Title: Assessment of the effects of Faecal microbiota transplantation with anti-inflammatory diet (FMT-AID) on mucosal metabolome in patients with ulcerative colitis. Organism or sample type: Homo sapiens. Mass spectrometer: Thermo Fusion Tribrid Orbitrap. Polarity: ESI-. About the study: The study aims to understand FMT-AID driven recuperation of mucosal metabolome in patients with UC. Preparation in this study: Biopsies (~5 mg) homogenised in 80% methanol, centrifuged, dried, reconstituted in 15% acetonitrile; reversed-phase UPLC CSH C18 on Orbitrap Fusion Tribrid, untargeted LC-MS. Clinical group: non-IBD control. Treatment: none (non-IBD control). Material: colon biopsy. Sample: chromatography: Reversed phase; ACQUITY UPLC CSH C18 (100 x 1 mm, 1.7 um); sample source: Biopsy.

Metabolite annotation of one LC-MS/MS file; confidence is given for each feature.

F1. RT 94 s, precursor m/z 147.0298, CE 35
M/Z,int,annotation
89.024,100.0,C3H5O3- (loss of C2H2O2)
61.988,34.3,
129.019,18.4,C5H5O4- (loss of H2O)
57.034,16.8,C3H5O- (loss of C2H2O4)
85.029,12.6,C4H5O2- (loss of CH2O3)
101.024,8.5,C4H5O3- (loss of CH2O2)
103.040,6.9,C4H7O3- (loss of CO2)
78.959,6.9,
59.014,6.8,C2H3O2- (loss of C3H4O3)
147.030,5.3,C5H7O5- (precursor)
131.889,4.7,
63.930,4.3,
110.896,4.1,
Annotation: Ion formula C5H7O5-; adduct and structure open.

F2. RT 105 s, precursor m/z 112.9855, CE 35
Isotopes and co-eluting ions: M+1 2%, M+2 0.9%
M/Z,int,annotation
68.995,100.0,CF3- (loss of CO2)
69.034,7.1,
58.902,4.9,
77.957,4.5,
75.009,4.4,
Annotation: Ion formula C2F3O2-; adduct and structure open. Class: Carboxylic acids and derivatives.

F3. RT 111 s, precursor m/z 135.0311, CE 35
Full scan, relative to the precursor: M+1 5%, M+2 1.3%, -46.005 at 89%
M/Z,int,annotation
92.025,100.0,C4H2N3- (loss of HNCO)
135.031,52.0,C5H3N4O- (precursor)
65.014,24.5,C3HN2- (loss of C2H2N2O)
89.024,23.1,
66.009,9.3,
78.959,2.7,
96.969,2.2,
Annotation: Ion formula C5H3N4O-; adduct and structure open.

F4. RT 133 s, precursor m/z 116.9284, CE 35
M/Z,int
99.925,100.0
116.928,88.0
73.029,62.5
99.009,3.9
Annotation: Unassigned.

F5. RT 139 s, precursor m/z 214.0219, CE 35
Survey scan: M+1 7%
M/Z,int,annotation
61.988,100.0,
151.026,28.5,
108.020,12.7,C4H2N3O-
78.959,4.3,
149.988,3.1,
149.997,2.6,
149.980,2.5,
150.005,2.4,
149.972,2.1,
Annotation: Best ion formula, uncertain: C5H4N5O5-.

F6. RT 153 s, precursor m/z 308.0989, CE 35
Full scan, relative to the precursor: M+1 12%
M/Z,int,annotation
87.008,100.0,C3H3O3-
61.988,65.8,
63.992,17.2,
98.061,14.9,C5H8NO-
170.046,7.8,C7H8NO4-
108.876,5.3,
182.157,5.3,
124.849,5.0,
65.887,5.0,
59.014,4.9,C2H3O2-
242.190,4.6,
Annotation: Ion formula C11H18NO9-; adduct and structure open. Class: Organooxygen compounds.

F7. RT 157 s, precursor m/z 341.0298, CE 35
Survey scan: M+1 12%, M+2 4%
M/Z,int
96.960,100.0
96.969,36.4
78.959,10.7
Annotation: Unknown.

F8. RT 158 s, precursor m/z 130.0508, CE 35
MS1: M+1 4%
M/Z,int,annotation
61.988,100.0,
88.040,46.9,C3H6NO2- (loss of C2H2O)
58.030,3.0,
90.020,2.8,
75.925,2.8,
Annotation: Ion formula C5H8NO3-; adduct and structure open. Class: Carboxylic acids and derivatives.

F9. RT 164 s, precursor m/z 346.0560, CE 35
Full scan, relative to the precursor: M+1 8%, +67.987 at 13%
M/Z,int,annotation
78.959,100.0,O3P-
211.001,44.6,C5H8O7P-
134.047,30.4,C5H4N5-
96.969,18.1,H2O4P-
149.985,11.3,
346.055,8.4,C10H13N5O7P- (precursor)
149.977,8.2,
150.000,7.8,
149.992,7.6,
260.988,5.4,
343.820,5.4,
93.054,5.0,
149.969,5.0,
150.008,4.9,
Annotation: Ion formula C10H13N5O7P-; adduct and structure open. Class: Purine nucleotides.

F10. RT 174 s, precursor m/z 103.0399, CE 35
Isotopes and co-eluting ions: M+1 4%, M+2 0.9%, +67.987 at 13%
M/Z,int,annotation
57.034,100.0,C3H5O- (loss of CH2O2)
103.040,65.6,C4H7O3- (precursor)
59.014,12.0,C2H3O2- (loss of C2H4O)
65.095,5.8,
64.079,5.1,
Annotation: Ion formula C4H7O3-; adduct and structure open.

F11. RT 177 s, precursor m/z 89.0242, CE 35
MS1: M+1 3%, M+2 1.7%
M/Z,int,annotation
89.024,100.0,C3H5O3- (precursor)
71.014,2.7,C3H3O2- (loss of H2O)
87.009,2.4,
60.993,2.2,CHO3- (loss of C2H4)
72.951,0.9,
57.029,0.8,
50.962,0.8,
Annotation: Ion formula C3H5O3-; adduct and structure open.

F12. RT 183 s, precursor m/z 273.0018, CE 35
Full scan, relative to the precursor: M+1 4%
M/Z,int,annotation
96.969,100.0,H2O4P-
78.959,34.9,O3P-
227.947,5.8,
188.835,5.6,
154.908,5.2,
Annotation: Likely formula C6H11O10P ([M-H]-, ion C6H10O10P-).
Candidates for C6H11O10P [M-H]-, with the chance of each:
- glucuronic acid 1-phosphate, O=C(O)C1OC(OP(=O)(O)O)C(O)C(O)C1O 37%
- 3-dehydro-gulonic acid 6-phosphate, O=C(O)C(O)C(=O)C(O)C(O)COP(=O)(O)O 4%
- 6-O-phosphono-psicofuranosonic acid, O=C(O)C1(O)OC(COP(=O)(O)O)C(O)C1O 3%
- other 56%

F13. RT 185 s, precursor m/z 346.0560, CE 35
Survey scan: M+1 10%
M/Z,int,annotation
78.959,100.0,O3P-
211.001,49.2,C5H8O7P-
134.047,28.1,C5H4N5-
96.969,16.3,H2O4P-
296.873,4.4,
346.056,4.0,C10H13N5O7P- (precursor)
325.792,3.4,
58.902,3.3,
315.088,3.2,
77.967,3.2,
271.952,3.2,
221.141,3.1,
Annotation: Ion formula C10H13N5O7P-; adduct and structure open. Class: Purine nucleotides.

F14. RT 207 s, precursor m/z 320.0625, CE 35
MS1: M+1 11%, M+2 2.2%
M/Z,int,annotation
110.024,100.0,C5H4NO2-
128.035,23.5,C5H6NO3-
240.051,19.2,C10H10NO6- (loss of CH4O4)
111.008,10.8,C5H3O3-
86.024,6.9,C3H4NO2-
196.061,2.5,
172.061,2.4,
284.041,2.0,
Annotation: Likely formula C11H15NO10 ([M-H]-, ion C11H14NO10-). Class: Carboxylic acids and derivatives.
Candidates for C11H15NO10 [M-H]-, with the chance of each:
- O=C(O)CCC(NC(=O)CC(O)(CC(=O)O)C(=O)O)C(=O)O 47%
- O=C(O)CCC(NC(=O)C(O)(CC(=O)O)CC(=O)O)C(=O)O 30%
- other 23%

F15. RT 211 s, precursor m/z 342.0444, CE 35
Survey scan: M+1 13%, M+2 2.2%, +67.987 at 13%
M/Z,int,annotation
166.048,100.0,C6H9NNaO3-
194.043,90.9,C7H9NNaO4-
238.033,73.7,C8H9NNaO6-
168.028,46.5,C5H7NNaO4-
342.044,24.6,C11H13NNaO10- (precursor)
84.996,12.3,
219.748,11.9,
Annotation: Likely formula C11H15NO10 ([M+Na-2H]-, ion C11H13NNaO10-). Class: Carboxylic acids and derivatives. Another ion of the same compound would help confirm this.

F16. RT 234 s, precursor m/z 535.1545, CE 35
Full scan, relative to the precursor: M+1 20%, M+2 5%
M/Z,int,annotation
267.073,100.0,
135.031,65.5,C5H3N4O-
Annotation: Ion formula C20H23N8O10-; adduct and structure open. Class: Purine nucleosides.

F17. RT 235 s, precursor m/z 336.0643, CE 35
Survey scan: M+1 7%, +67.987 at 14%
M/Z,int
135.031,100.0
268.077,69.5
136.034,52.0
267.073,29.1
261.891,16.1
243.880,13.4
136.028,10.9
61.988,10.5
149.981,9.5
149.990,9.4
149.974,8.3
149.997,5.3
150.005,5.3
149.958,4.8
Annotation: No annotation.

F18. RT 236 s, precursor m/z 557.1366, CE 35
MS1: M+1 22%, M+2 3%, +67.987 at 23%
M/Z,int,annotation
267.073,100.0,C10H11N4O5-
135.031,95.5,C5H3N4O-
557.135,15.7,C20H22N8NaO10- (precursor)
425.092,2.7,
Annotation: Ion formula C20H22N8NaO10-; adduct and structure open. Another ion of the same compound would help confirm this.

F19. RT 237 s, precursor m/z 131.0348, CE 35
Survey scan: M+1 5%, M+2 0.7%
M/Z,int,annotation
87.045,100.0,C4H7O2- (loss of CO2)
100.933,56.4,
69.034,15.2,C4H5O- (loss of CH2O3)
131.035,13.5,C5H7O4- (precursor)
99.926,4.7,
85.066,4.4,
113.024,4.3,C5H5O3- (loss of H2O)
59.014,2.5,
Annotation: Ion formula C5H7O4-; adduct and structure open. Class: Fatty Acyls.

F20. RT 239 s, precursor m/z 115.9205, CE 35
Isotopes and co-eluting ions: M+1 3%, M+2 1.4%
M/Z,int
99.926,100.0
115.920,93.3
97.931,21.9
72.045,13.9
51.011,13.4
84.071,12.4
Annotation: Unassigned.

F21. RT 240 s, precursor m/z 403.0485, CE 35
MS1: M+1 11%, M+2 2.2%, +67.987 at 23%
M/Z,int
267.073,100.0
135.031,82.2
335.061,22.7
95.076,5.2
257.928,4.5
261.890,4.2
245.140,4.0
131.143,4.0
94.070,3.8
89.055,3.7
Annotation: Unknown.

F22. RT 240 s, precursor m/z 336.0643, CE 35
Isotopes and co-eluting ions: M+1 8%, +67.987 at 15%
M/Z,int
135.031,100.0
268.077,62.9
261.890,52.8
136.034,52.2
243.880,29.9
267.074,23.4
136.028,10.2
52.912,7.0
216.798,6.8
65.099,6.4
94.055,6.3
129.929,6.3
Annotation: Unknown.

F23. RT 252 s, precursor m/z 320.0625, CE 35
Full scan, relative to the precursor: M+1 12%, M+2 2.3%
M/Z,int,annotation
110.024,100.0,C5H4NO2-
128.035,27.3,C5H6NO3-
240.051,18.1,C10H10NO6- (loss of CH4O4)
111.008,9.2,C5H3O3-
86.024,8.2,C3H4NO2-
61.988,4.2,
172.062,2.6,
196.061,2.3,
Annotation: Likely formula C11H15NO10 ([M-H]-, ion C11H14NO10-). Class: Carboxylic acids and derivatives.
Candidates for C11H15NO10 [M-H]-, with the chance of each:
- O=C(O)CCC(NC(=O)CC(O)(CC(=O)O)C(=O)O)C(=O)O 47%
- O=C(O)CCC(NC(=O)C(O)(CC(=O)O)CC(=O)O)C(=O)O 30%
- other 23%

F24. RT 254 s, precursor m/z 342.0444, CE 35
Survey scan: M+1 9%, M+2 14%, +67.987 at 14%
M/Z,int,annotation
166.048,100.0,C6H9NNaO3-
194.043,93.5,C7H9NNaO4-
238.033,88.3,C8H9NNaO6-
149.987,83.4,
149.995,64.6,
164.058,53.2,
150.002,52.4,CH5NNaO6-
168.028,51.7,C5H7NNaO4-
149.979,48.4,
149.963,46.7,
149.971,41.1,
342.044,39.2,C11H13NNaO10- (precursor)
150.010,36.5,
78.084,25.9,
Annotation: Likely formula C11H15NO10 ([M+Na-2H]-, ion C11H13NNaO10-). Class: Carboxylic acids and derivatives. Another ion of the same compound would help confirm this.

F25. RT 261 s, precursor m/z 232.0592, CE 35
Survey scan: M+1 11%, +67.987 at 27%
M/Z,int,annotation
164.071,100.0,C9H10NO2- (loss of CHNaO2)
147.045,35.4,C9H7O2- (piece *C(Cc1ccccc1)C(=O)O)
72.009,30.8,C2H2NO2-
96.960,17.2,
97.946,7.7,
164.927,7.0,
163.962,6.8,
134.863,6.3,
126.844,5.9,
56.997,5.9,C2HO2-
192.929,5.8,
82.963,5.8,
139.158,5.4,
109.051,5.3,
Annotation: Best structure, with high confidence: Phenylalanine, NC(Cc1ccccc1)C(=O)O (C9H11NO2, [M-H+HCOONa]-). Class: Carboxylic acids and derivatives. Another ion of the same compound would help confirm this.

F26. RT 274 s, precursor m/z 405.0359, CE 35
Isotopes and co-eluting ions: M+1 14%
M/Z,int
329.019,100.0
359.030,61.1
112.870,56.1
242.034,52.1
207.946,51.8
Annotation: Not annotated.

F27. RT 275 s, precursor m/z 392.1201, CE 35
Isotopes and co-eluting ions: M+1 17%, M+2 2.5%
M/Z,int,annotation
87.008,100.0,C3H3O3-
98.061,13.8,C5H8NO-
170.046,6.8,C7H8NO4-
59.014,2.6,
100.040,2.2,
278.002,2.1,
149.195,2.1,
302.833,2.1,
Annotation: Likely formula C15H23NO11 ([M-H]-, ion C15H22NO11-). Class: Organooxygen compounds.
Candidates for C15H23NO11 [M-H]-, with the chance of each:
- CC(=O)NC1C(O)CC(O)(C(=O)O)OC1C(O)C(COC(C)=O)OC(C)=O 18%
- CC(=O)NC1C(O)CC(O)(C(=O)O)OC1C(OC(C)=O)C(O)COC(C)=O 12%
- CC(=O)NC(C(O)CC(=O)C(=O)O)C(O)C(OC(C)=O)C(O)COC(C)=O 3%
- other 67%

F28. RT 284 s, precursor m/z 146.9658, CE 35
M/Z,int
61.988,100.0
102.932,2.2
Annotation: No confident match or formula.

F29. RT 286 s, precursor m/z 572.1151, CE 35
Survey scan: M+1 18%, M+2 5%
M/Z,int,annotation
134.047,100.0,C5H4N5-
78.959,14.2,O3P-
572.114,10.4,C19H23N7O12P- (precursor)
211.001,9.5,
111.020,6.9,C4H3N2O2-
96.969,5.0,H2O4P-
328.045,3.9,
323.029,3.6,
192.990,3.3,
437.059,2.3,
Annotation: Likely formula C19H24N7O12P ([M-H]-, ion C19H23N7O12P-).
Candidates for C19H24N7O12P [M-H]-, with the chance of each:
- Nc1ncnc2c1ncn2C1OC(CO)C(OP(=O)(O)OCC2OC(n3ccc(=O)[nH]c3=O)C(O)C2O)C1O 48%
- Uridylyladenosine, Nc1ncnc2c1ncn2C1OC(COP(=O)(O)OC2C(CO)OC(n3ccc(=O)[nH]c3=O)C2O)C(O)C1O 15%
- Nc1ncnc2c1ncn2C1OC(CO)C(O)C1OP(=O)(O)OCC1OC(n2ccc(=O)[nH]c2=O)C(O)C1O 7%
- Nc1ncnc2c1ncn2C1OC(COP(=O)(O)OC2C(O)C(CO)OC2n2ccc(O)nc2=O)C(O)C1O 5%
- other 25%

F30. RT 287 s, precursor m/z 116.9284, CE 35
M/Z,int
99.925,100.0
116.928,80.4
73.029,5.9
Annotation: No annotation.
